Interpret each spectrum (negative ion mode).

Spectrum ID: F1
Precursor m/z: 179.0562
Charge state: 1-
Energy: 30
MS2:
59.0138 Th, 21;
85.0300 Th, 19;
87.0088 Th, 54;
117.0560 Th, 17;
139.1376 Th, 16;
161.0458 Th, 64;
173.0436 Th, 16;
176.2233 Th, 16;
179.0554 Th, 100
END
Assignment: Ion formula C6H11O6-; adduct and structure open. RT 1 s.
Fragment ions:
59.0138 C2H3O2-
85.0300 C4H5O2- (C2H6O4 lost)
87.0088 C3H3O3- (C3H8O3 lost)
117.0560 C5H9O3- (CH2O3 lost)
161.0458 C6H9O5- (H2O lost)
179.0554 precursor

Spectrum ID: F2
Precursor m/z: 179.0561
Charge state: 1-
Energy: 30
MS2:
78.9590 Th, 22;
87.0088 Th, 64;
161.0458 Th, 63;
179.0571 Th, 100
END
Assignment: Ion formula C6H11O6-; adduct and structure open. RT 11 s.
Fragment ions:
87.0088 C3H3O3- (C3H8O3 lost)
161.0458 C6H9O5- (H2O lost)
179.0571 precursor

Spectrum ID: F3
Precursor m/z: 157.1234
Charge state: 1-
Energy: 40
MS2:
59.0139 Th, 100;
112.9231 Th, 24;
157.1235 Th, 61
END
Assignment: Ion C9H17O2-, likely [M-H]- of C9H18O2; structure open. RT 13 s.
Possible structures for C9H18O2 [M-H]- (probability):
3-ethyl-3,4-dimethylpentanoic acid, CCC(C)(CC(=O)O)C(C)C: 0.04
3,5,5-trimethyl-hexanoic acid, CC(CC(=O)O)CC(C)(C)C: 0.04
Heptyl acetate, CCCCCCCOC(C)=O: 0.04
something else: 0.88
Fragment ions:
59.0139 C2H3O2- (C7H14 lost)
157.1235 precursor

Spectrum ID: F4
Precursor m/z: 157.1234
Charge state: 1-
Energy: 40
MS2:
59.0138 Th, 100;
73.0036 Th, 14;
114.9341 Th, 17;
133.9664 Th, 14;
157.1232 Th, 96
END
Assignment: Ion C9H17O2-, likely [M-H]- of C9H18O2; structure open. RT 20 s.
Possible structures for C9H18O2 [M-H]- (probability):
Heptyl acetate, CCCCCCCOC(C)=O: 0.28
something else: 0.72
Fragment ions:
59.0138 C2H3O2- (C7H14 lost)
157.1232 precursor

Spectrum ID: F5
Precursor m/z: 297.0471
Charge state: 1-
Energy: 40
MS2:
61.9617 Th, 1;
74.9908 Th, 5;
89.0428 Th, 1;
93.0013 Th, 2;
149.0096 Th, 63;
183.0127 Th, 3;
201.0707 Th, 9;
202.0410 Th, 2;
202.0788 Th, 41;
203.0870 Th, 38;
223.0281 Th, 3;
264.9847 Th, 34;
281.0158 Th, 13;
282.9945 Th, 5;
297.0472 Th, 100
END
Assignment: No confident match or formula. RT 20 s.

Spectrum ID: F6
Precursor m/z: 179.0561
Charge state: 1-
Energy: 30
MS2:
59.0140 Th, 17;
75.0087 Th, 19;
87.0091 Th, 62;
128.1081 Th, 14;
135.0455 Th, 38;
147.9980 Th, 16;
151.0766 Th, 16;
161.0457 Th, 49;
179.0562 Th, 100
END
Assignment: Ion formula C6H11O6-; adduct and structure open. RT 32 s.
Fragment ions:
59.0140 C2H3O2-
75.0087 C2H3O3-
87.0091 C3H3O3- (C3H8O3 lost)
161.0457 C6H9O5- (H2O lost)
179.0562 precursor

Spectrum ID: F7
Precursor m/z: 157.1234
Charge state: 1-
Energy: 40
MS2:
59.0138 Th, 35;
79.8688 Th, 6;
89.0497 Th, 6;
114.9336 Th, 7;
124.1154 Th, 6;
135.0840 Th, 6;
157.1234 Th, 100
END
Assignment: Ion C9H17O2-, likely [M-H]- of C9H18O2; structure open. RT 35 s.
Possible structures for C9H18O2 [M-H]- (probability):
Heptyl acetate, CCCCCCCOC(C)=O: 0.21
something else: 0.79
Fragment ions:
59.0138 C2H3O2- (C7H14 lost)
157.1234 precursor

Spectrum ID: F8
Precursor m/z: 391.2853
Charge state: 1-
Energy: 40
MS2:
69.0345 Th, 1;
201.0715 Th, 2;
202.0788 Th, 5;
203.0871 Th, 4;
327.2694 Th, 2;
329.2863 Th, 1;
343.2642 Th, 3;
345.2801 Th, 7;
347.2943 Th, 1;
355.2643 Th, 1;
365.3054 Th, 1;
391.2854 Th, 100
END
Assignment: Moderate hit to Deoxycholic acid, CC(CCC(=O)O)C1CCC2C3CCC4CC(O)CCC4(C)C3CC(O)C12C; C24H40O4 as [M-H]-. The formula is firmer than the structure. The isomer ChenoDeoxyCholic acid (CC(CCC(=O)O)C1CCC2C3C(O)CC4CC(O)CCC4(C)C3CCC12C) fits about as well. RT 38 s.
Fragment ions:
327.2694 C23H35O- (CH2O2 + H2O lost)
343.2642 C23H35O2- (CH4O2 lost)
345.2801 C23H37O2- (CH2O2 lost)
355.2643 C24H35O2- (2 H2O lost)
391.2854 precursor

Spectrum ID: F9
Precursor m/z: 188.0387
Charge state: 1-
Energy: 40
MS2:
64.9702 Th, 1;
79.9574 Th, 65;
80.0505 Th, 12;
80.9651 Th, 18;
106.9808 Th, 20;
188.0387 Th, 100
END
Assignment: Ion C7H10NO3S-, likely [M-H]- of C7H11NO3S; structure open. RT 39 s.
Possible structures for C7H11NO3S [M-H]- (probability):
O=S(=O)(O)CCN1C=CC=CC1: 0.23
something else: 0.77
Fragment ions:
80.0505 C5H6N-
80.9651 HO3S-
106.9808 C2H3O3S- (C5H7N lost)
188.0387 precursor

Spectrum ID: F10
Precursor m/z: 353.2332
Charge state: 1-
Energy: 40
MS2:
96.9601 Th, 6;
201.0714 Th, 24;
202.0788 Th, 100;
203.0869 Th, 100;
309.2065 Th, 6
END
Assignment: Unassigned. RT 40 s.

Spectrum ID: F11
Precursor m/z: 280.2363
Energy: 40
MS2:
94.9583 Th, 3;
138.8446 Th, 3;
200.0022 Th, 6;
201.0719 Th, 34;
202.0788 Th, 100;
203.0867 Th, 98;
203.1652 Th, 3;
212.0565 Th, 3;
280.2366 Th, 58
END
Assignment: No annotation. RT 41 s.

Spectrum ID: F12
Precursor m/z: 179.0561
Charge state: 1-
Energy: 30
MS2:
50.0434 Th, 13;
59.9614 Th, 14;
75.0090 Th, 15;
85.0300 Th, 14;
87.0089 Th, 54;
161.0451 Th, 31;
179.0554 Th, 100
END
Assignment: Ion formula C6H11O6-; adduct and structure open. RT 43 s.
Fragment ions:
75.0090 C2H3O3-
85.0300 C4H5O2- (C2H6O4 lost)
87.0089 C3H3O3- (C3H8O3 lost)
161.0451 C6H9O5- (H2O lost)
179.0554 precursor

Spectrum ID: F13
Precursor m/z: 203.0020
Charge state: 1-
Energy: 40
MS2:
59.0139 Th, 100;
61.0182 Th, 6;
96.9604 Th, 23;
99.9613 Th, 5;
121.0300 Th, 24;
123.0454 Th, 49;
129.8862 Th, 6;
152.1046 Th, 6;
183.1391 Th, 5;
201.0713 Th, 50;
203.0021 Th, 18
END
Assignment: Ion formula C7H7O5S-; adduct and structure open. RT 46 s.
Fragment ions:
59.0139 C2H3O2-
96.9604 HO4S-
121.0300 C7H5O2- (H2O3S lost)
123.0454 C7H7O2- (SO3 lost)
203.0021 precursor

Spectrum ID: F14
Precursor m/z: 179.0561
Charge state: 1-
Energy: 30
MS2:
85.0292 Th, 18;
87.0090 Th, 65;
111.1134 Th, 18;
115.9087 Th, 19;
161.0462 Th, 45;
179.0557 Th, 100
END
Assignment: Ion formula C6H11O6-; adduct and structure open. RT 49 s.
Fragment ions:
85.0292 C4H5O2- (C2H6O4 lost)
87.0090 C3H3O3- (C3H8O3 lost)
161.0462 C6H9O5- (H2O lost)
179.0557 precursor

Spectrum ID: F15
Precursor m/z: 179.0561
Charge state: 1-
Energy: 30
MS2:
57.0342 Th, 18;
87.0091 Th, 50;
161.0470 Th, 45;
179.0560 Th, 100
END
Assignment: Ion formula C6H11O6-; adduct and structure open. RT 54 s.
Fragment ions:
57.0342 C3H5O-
87.0091 C3H3O3- (C3H8O3 lost)
179.0560 precursor

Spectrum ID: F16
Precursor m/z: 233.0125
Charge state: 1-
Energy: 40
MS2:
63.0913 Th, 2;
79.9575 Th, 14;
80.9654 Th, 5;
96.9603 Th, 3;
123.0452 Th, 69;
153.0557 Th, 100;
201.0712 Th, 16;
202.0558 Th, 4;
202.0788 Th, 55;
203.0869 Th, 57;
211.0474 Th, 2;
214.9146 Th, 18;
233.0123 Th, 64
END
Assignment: Ion C8H9O6S-, likely [M-H]- of C8H10O6S; structure open. RT 56 s.
Possible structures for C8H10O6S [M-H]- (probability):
Hydroxy Tyrosol 4-Sulfate, O=S(=O)(O)Oc1ccc(CCO)cc1O: 0.08
Hydroxytyrosol 3'-sulfate, O=S(=O)(O)Oc1cc(CCO)ccc1O: 0.07
something else: 0.85
Fragment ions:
80.9654 HO3S-
123.0452 C7H7O2-
153.0557 C8H9O3- (SO3 lost)
233.0123 precursor

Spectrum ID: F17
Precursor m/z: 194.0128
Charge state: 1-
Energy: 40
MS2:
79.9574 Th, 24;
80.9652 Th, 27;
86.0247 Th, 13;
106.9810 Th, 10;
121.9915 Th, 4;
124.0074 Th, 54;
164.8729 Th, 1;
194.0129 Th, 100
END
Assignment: Ion C5H8NO5S-, likely [M-H]- of C5H9NO5S; structure open. RT 68 s.
Possible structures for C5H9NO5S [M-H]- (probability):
2-(2-oxopropanoylamino)ethanesulfonic acid, CC(=O)C(=O)NCCS(=O)(=O)O (in silico): 0.22
something else: 0.78
Fragment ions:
80.9652 HO3S-
86.0247 C3H4NO2-
106.9810 C2H3O3S- (C3H5NO2 lost)
121.9915 C2H4NO3S- (C3H4O2 lost)
124.0074 C2H6NO3S- (C3H2O2 lost)
194.0129 precursor

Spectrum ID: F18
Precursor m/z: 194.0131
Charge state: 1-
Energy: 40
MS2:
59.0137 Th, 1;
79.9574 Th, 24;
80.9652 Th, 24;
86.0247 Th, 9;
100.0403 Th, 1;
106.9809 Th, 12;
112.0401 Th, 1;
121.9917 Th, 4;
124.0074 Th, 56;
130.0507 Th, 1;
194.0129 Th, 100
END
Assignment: Ion formula C5H8NO5S-; adduct and structure open. Likely class: Organic sulfonic acids and derivatives. RT 82 s.
Fragment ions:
80.9652 HO3S-
86.0247 C3H4NO2-
106.9809 C2H3O3S- (C3H5NO2 lost)
121.9917 C2H4NO3S- (C3H4O2 lost)
124.0074 C2H6NO3S- (C3H2O2 lost)
194.0129 precursor

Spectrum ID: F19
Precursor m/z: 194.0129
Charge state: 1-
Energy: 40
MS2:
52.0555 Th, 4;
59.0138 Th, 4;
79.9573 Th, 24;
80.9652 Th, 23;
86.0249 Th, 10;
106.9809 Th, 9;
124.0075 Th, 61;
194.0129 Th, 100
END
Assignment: Ion C5H8NO5S-, likely [M-H]- of C5H9NO5S; structure open. Likely class: Organic sulfonic acids and derivatives. RT 88 s.
Possible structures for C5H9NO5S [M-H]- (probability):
2-(2-oxopropanoylamino)ethanesulfonic acid, CC(=O)C(=O)NCCS(=O)(=O)O (in silico): 0.22
something else: 0.78
Fragment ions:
59.0138 C2H3O2-
80.9652 HO3S-
86.0249 C3H4NO2-
106.9809 C2H3O3S- (C3H5NO2 lost)
124.0075 C2H6NO3S- (C3H2O2 lost)
194.0129 precursor

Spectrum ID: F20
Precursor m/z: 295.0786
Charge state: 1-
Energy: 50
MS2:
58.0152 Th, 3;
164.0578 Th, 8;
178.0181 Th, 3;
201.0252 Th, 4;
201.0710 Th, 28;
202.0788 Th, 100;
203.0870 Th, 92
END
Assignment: Unknown. RT 90 s.

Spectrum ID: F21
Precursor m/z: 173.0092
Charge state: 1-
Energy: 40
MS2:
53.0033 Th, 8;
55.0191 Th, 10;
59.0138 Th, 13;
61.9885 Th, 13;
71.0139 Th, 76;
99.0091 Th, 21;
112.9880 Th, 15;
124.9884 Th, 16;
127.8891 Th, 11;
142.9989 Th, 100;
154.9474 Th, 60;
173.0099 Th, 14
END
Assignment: Ion formula C6H5O6-; adduct and structure open. Likely class: Lactones. RT 91 s.
Fragment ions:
53.0033 C3HO-
55.0191 C3H3O-
59.0138 C2H3O2-
71.0139 C3H3O2-
99.0091 C4H3O3- (C2H2O3 lost)
112.9880 C4HO4- (C2H4O2 lost)
142.9989 C5H3O5- (CH2O lost)
173.0099 precursor

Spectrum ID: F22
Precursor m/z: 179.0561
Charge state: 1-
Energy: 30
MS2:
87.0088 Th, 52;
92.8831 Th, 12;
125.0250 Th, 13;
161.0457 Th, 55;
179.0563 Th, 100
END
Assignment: Ion formula C6H11O6-; adduct and structure open. RT 94 s.
Fragment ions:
87.0088 C3H3O3- (C3H8O3 lost)
125.0250 C6H5O3- (3 H2O lost)
161.0457 C6H9O5- (H2O lost)
179.0563 precursor

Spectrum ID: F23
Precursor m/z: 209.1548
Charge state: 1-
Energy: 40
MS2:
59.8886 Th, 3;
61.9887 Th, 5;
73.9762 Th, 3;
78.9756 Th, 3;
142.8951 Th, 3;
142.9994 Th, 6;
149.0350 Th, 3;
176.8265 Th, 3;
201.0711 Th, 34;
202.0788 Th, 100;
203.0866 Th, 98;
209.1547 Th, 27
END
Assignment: Not annotated. RT 101 s.

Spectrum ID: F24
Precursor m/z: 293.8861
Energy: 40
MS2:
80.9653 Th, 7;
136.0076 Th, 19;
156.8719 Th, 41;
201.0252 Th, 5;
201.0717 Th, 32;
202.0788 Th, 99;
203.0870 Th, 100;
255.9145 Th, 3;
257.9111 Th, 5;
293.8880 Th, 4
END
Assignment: No confident match or formula. RT 103 s.

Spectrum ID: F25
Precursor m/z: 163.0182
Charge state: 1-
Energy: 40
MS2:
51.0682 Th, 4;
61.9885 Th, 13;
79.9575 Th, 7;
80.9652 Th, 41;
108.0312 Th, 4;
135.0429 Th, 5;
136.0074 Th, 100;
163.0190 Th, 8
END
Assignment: Ion formula C4H7N2O3S-; adduct and structure open. RT 106 s.
Fragment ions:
80.9652 HO3S- (C4H6N2 lost)
136.0074 C3H6NO3S- (HCN lost)
163.0190 precursor

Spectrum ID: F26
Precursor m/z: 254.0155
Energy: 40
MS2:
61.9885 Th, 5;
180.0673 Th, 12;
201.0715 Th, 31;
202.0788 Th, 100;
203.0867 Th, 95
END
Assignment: Unassigned. RT 110 s.

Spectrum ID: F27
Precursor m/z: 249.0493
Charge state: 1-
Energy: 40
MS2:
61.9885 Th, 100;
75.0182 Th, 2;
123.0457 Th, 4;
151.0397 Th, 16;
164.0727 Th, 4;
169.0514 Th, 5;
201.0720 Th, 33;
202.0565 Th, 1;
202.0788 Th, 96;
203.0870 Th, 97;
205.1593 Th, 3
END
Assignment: Unknown. RT 117 s.

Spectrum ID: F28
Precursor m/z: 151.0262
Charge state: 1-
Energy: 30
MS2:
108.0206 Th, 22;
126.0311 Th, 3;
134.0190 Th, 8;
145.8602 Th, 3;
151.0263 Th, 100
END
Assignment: Ion C5H3N4O2-, likely [M-H]- of C5H4N4O2; structure open. RT 119 s.
Possible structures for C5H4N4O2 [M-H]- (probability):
Oxypurinol, O=c1nc2[nH][nH]cc-2c(=O)[nH]1: 0.41
something else: 0.59
Fragment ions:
108.0206 C4H2N3O- (HNCO lost)
151.0263 precursor

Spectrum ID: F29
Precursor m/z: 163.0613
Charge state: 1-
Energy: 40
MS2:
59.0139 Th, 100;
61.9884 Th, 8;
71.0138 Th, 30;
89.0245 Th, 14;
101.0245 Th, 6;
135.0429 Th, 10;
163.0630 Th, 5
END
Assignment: Ion formula C6H11O5-; adduct and structure open. RT 126 s.
Fragment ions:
59.0139 C2H3O2-
71.0138 C3H3O2- (C3H8O3 lost)
89.0245 C3H5O3- (C3H6O2 lost)
101.0245 C4H5O3- (C2H6O2 lost)
163.0630 precursor

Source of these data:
MS platform: Thermo Orbitrap Exploris 120
Run details: run type: pooled QC; chromatography: HILIC; Premier ZHILIC column (2.1 × 100 mm, 1.7 μm); material: Colon
Title: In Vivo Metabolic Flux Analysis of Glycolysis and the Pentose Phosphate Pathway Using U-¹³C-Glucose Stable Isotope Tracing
